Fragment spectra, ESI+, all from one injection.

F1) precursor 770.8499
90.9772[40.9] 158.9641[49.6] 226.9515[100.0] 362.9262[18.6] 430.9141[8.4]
No annotation. Observed at 810 s.

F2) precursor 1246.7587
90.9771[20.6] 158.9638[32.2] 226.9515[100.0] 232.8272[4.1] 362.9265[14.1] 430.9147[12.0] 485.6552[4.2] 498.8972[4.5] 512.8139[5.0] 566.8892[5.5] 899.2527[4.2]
Unknown. Observed at 790 s.

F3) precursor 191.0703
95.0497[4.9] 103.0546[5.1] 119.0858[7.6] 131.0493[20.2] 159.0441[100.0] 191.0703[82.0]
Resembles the [M+H-H2O]+ spectrum of Sinapyl alcohol (COc1cc(C=CCO)cc(OC)c1O, m/z 193.0859); the precursor differs by -H2. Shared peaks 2, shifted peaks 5. That gives C11H11O3+. Treat the relationship as a lead only. Observed at 896 s.
Peak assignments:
- m/z 191.0703 precursor
- m/z 159.0441 C10H7O2+ (CH4O lost)
- m/z 131.0493 C9H7O+ (C2H4O2 lost)
- m/z 119.0858 C9H11+ (C2O3 lost)
- m/z 103.0546 C8H7+ (C3H4O3 lost)
- m/z 95.0497 C6H7O+ (C5H4O2 lost)

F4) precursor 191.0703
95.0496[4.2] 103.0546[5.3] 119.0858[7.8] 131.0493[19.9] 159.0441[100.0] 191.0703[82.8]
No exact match. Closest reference: Sinapyl alcohol, COc1cc(C=CCO)cc(OC)c1O ([M+H-H2O]+ 193.0859), shifted by -2.0157 (-H2). (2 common, 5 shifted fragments) Ion formula C11H11O3+. Treat the relationship as a lead only. Observed at 881 s.
Peak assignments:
- m/z 191.0703 precursor
- m/z 159.0441 C10H7O2+ (CH4O lost)
- m/z 131.0493 C9H7O+ (C2H4O2 lost)
- m/z 119.0858 C9H11+ (C2O3 lost)
- m/z 103.0546 C8H7+ (C3H4O3 lost)
- m/z 95.0496 C6H7O+ (C5H4O2 lost)

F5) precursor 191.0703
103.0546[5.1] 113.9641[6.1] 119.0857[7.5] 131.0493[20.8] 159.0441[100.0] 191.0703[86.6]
Ion formula C11H11O3+; adduct and structure open. (p = 1.00). Observed at 860 s.
Peak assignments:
- m/z 191.0703 precursor
- m/z 159.0441 C10H7O2+ (CH4O lost)
- m/z 131.0493 C9H7O+ (C2H4O2 lost)
- m/z 119.0857 C9H11+ (C2O3 lost)
- m/z 103.0546 C8H7+ (C3H4O3 lost)

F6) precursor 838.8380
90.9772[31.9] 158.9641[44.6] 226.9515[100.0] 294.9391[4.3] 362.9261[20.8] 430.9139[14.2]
Unassigned. Observed at 811 s.

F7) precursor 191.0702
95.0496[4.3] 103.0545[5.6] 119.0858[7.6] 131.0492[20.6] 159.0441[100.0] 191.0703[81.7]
Level 3: related to the [M+H-H2O]+ ion of Sinapyl alcohol, COc1cc(C=CCO)cc(OC)c1O, with -H2 (-2.0157 Da). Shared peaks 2, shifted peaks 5. Ion formula C11H11O3+. The link is tentative. Observed at 871 s.
Peak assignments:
- m/z 191.0703 precursor
- m/z 159.0441 C10H7O2+ (CH4O lost)
- m/z 131.0492 C9H7O+ (C2H4O2 lost)
- m/z 119.0858 C9H11+ (C2O3 lost)
- m/z 103.0545 C8H7+ (C3H4O3 lost)
- m/z 95.0496 C6H7O+ (C5H4O2 lost)

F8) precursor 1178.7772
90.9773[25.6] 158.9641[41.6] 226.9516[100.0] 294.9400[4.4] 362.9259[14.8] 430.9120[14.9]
No confident match or formula. Observed at 782 s.

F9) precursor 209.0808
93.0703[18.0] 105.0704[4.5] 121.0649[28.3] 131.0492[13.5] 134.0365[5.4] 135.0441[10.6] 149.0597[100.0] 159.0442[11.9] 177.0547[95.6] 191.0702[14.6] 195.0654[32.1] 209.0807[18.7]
Ion formula C11H13O4+; adduct and structure open. (p = 1.00). Observed at 900 s.
Peak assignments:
- m/z 209.0807 precursor
- m/z 195.0654 C10H11O4+ (CH2 lost)
- m/z 191.0702 C11H11O3+ (H2O lost)
- m/z 177.0547 C10H9O3+ (CH4O lost)
- m/z 159.0442 C10H7O2+ (CH6O2 lost)
- m/z 149.0597 C9H9O2+ (C2H4O2 lost)
- m/z 135.0441 C8H7O2+ (C3H6O2 lost)
- m/z 131.0492 C9H7O+ (C2H6O3 lost)
- m/z 121.0649 C8H9O+ (C3H4O3 lost)
- m/z 105.0704 C8H9+ (C3H4O4 lost)
- m/z 93.0703 C7H9+ (C4H4O4 lost)

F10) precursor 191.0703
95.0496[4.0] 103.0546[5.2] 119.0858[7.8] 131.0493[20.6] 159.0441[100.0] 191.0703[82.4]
Ion formula C11H11O3+; adduct and structure open. (p = 1.00). Observed at 865 s.
Peak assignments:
- m/z 191.0703 precursor
- m/z 159.0441 C10H7O2+ (CH4O lost)
- m/z 131.0493 C9H7O+ (C2H4O2 lost)
- m/z 119.0858 C9H11+ (C2O3 lost)
- m/z 103.0546 C8H7+ (C3H4O3 lost)
- m/z 95.0496 C6H7O+ (C5H4O2 lost)

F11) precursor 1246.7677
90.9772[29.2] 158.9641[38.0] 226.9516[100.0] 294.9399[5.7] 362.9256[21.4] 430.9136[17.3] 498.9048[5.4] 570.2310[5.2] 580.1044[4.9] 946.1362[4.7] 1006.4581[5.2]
No confident match or formula. Observed at 815 s.

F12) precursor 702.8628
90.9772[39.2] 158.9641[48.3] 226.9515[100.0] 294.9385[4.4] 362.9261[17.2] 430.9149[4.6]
Unassigned. Observed at 741 s.

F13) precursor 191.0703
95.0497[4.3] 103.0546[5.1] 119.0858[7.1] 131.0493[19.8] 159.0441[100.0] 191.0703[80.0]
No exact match. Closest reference: Sinapyl alcohol, COc1cc(C=CCO)cc(OC)c1O ([M+H-H2O]+ 193.0859), shifted by -2.0157 (-H2). (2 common, 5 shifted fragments) That gives C11H11O3+. The formula is firmer than the structure. Observed at 876 s.
Peak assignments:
- m/z 191.0703 precursor
- m/z 159.0441 C10H7O2+ (CH4O lost)
- m/z 131.0493 C9H7O+ (C2H4O2 lost)
- m/z 119.0858 C9H11+ (C2O3 lost)
- m/z 103.0546 C8H7+ (C3H4O3 lost)
- m/z 95.0497 C6H7O+ (C5H4O2 lost)

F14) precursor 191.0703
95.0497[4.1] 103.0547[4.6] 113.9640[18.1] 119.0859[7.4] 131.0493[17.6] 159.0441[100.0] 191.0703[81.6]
Ion formula C11H11O3+; adduct and structure open. (p = 0.99). Observed at 855 s.
Peak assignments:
- m/z 191.0703 precursor
- m/z 159.0441 C10H7O2+ (CH4O lost)
- m/z 131.0493 C9H7O+ (C2H4O2 lost)
- m/z 119.0859 C9H11+ (C2O3 lost)
- m/z 103.0547 C8H7+ (C3H4O3 lost)
- m/z 95.0497 C6H7O+ (C5H4O2 lost)

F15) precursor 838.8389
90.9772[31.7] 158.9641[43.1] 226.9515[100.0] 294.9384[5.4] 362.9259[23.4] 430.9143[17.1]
No confident match or formula. Observed at 739 s.

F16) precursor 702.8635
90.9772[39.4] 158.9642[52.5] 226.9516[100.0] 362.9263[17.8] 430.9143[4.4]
Unassigned. Observed at 597 s.

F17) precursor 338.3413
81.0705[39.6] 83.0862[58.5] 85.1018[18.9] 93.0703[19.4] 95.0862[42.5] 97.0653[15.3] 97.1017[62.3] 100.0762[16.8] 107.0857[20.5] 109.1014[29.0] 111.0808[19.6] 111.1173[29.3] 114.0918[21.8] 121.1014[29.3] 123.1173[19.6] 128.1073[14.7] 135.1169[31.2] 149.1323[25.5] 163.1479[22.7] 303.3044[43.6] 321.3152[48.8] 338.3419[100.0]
C22H44NO+; most likely C22H43NO as [M+H]+. No structure assigned. Likely class: Fatty Acyls. (p = 0.93). Observed at 737 s.
Peak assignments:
- m/z 338.3419 precursor
- m/z 321.3152 C22H41O+ (NH3 lost)
- m/z 303.3044 C22H39+ (H2O + NH3 lost)
- m/z 163.1479 C12H19+ (C10H25NO lost)
- m/z 149.1323 C11H17+ (C11H27NO lost)
- m/z 135.1169 C10H15+
- m/z 128.1073 C7H14NO+
- m/z 123.1173 C9H15+
- m/z 121.1014 C9H13+
- m/z 114.0918 C6H12NO+
- m/z 111.1173 C8H15+
- m/z 111.0808 C7H11O+
- m/z 109.1014 C8H13+
- m/z 107.0857 C8H11+
- m/z 100.0762 C5H10NO+
- m/z 97.1017 C7H13+
- m/z 97.0653 C6H9O+
- m/z 95.0862 C7H11+
- m/z 93.0703 C7H9+
- m/z 85.1018 C6H13+
- m/z 83.0862 C6H11+
- m/z 81.0705 C6H9+

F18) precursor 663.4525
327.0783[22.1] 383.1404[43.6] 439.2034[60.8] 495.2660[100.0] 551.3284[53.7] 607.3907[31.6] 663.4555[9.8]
Tris(2,4-di-tert-butylphenyl)phosphate, C42H63O4P, [M+H]+, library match (level 2). SMILES c1(C(C)(C)C)cc(C(C)(C)C)ccc1OP(=O)(Oc1ccc(C(C)(C)C)cc1C(C)(C)C)Oc1ccc(C(C)(C)C)cc1C(C)(C)C. Belongs to Organic phosphoric acids and derivatives. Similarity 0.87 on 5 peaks. Observed at 655 s.
Peak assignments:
- m/z 663.4555 precursor
- m/z 607.3907 C38H56O4P+ (C4H8 lost)
- m/z 551.3284 C34H48O4P+ (C8H16 lost)
- m/z 495.2660 C30H40O4P+ (C12H24 lost)
- m/z 439.2034 C26H32O4P+
- m/z 383.1404 C22H24O4P+

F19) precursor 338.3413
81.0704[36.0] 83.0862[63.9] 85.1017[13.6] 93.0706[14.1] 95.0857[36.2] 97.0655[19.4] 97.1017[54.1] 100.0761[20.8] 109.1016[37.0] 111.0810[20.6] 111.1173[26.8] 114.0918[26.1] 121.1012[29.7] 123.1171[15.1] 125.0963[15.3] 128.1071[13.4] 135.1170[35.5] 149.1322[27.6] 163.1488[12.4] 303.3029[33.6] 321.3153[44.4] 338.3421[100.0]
C22H44NO+; most likely C22H43NO as [M+H]+. No structure assigned. Likely class: Fatty Acyls. (p = 0.95). Observed at 620 s.
Peak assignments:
- m/z 338.3421 precursor
- m/z 321.3153 C22H41O+ (NH3 lost)
- m/z 163.1488 C12H19+ (C10H25NO lost)
- m/z 149.1322 C11H17+ (C11H27NO lost)
- m/z 135.1170 C10H15+
- m/z 128.1071 C7H14NO+
- m/z 125.0963 C8H13O+
- m/z 123.1171 C9H15+
- m/z 121.1012 C9H13+
- m/z 114.0918 C6H12NO+
- m/z 111.1173 C8H15+
- m/z 111.0810 C7H11O+
- m/z 109.1016 C8H13+
- m/z 100.0761 C5H10NO+
- m/z 97.1017 C7H13+
- m/z 97.0655 C6H9O+
- m/z 95.0857 C7H11+
- m/z 93.0706 C7H9+
- m/z 85.1017 C6H13+
- m/z 83.0862 C6H11+
- m/z 81.0704 C6H9+

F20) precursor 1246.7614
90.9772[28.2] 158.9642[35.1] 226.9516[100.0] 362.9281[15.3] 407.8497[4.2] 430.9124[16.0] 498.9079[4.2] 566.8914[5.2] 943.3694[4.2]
Unknown. Observed at 804 s.

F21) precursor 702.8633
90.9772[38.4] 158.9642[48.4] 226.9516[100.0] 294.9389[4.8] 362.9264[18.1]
Unassigned. Observed at 802 s.

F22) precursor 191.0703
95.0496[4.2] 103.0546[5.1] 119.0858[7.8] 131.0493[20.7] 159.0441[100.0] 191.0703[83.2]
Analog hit: Sinapyl alcohol | COc1cc(C=CCO)cc(OC)c1O | [M+H-H2O]+ | delta -2.0157 | -H2. 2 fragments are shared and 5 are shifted. That gives C11H11O3+. Treat the relationship as a lead only. Observed at 886 s.
Peak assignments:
- m/z 191.0703 precursor
- m/z 159.0441 C10H7O2+ (CH4O lost)
- m/z 131.0493 C9H7O+ (C2H4O2 lost)
- m/z 119.0858 C9H11+ (C2O3 lost)
- m/z 103.0546 C8H7+ (C3H4O3 lost)
- m/z 95.0496 C6H7O+ (C5H4O2 lost)

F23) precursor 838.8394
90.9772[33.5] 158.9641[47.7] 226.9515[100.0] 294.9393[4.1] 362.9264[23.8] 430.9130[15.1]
Unknown. Observed at 685 s.

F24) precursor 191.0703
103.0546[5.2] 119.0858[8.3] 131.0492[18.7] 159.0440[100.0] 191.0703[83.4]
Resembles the [M+H-H2O]+ spectrum of Sinapyl alcohol (COc1cc(C=CCO)cc(OC)c1O, m/z 193.0859); the precursor differs by -H2. (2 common, 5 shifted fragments) That gives C11H11O3+. The link is tentative. Observed at 891 s.
Peak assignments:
- m/z 191.0703 precursor
- m/z 159.0440 C10H7O2+ (CH4O lost)
- m/z 131.0492 C9H7O+ (C2H4O2 lost)
- m/z 119.0858 C9H11+ (C2O3 lost)
- m/z 103.0546 C8H7+ (C3H4O3 lost)

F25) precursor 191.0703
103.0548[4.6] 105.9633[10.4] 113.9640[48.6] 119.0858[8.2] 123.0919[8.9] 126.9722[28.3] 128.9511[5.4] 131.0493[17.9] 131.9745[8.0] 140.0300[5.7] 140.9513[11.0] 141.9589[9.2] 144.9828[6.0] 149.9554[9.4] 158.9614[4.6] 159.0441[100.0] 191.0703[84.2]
Ion formula C11H11O3+; adduct and structure open. (p = 0.99). Observed at 850 s.
Peak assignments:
- m/z 191.0703 precursor
- m/z 159.0441 C10H7O2+ (CH4O lost)
- m/z 131.0493 C9H7O+ (C2H4O2 lost)
- m/z 119.0858 C9H11+ (C2O3 lost)
- m/z 103.0548 C8H7+ (C3H4O3 lost)

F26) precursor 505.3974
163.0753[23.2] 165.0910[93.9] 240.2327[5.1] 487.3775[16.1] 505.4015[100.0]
Not annotated. Observed at 655 s.

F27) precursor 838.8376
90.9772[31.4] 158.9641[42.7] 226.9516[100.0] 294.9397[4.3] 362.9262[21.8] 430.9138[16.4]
Unknown. Observed at 782 s.

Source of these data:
Source: Stachytarpheta cayennensis
Mass spectrometer: Q Exactive
Sample metadata: extract: methanol-water (4:1); material: plant; latitude and longitude as deposited: 21.64 N, 158.07 W; method: C18 reverse phase, positive mode, Q Exactive
Data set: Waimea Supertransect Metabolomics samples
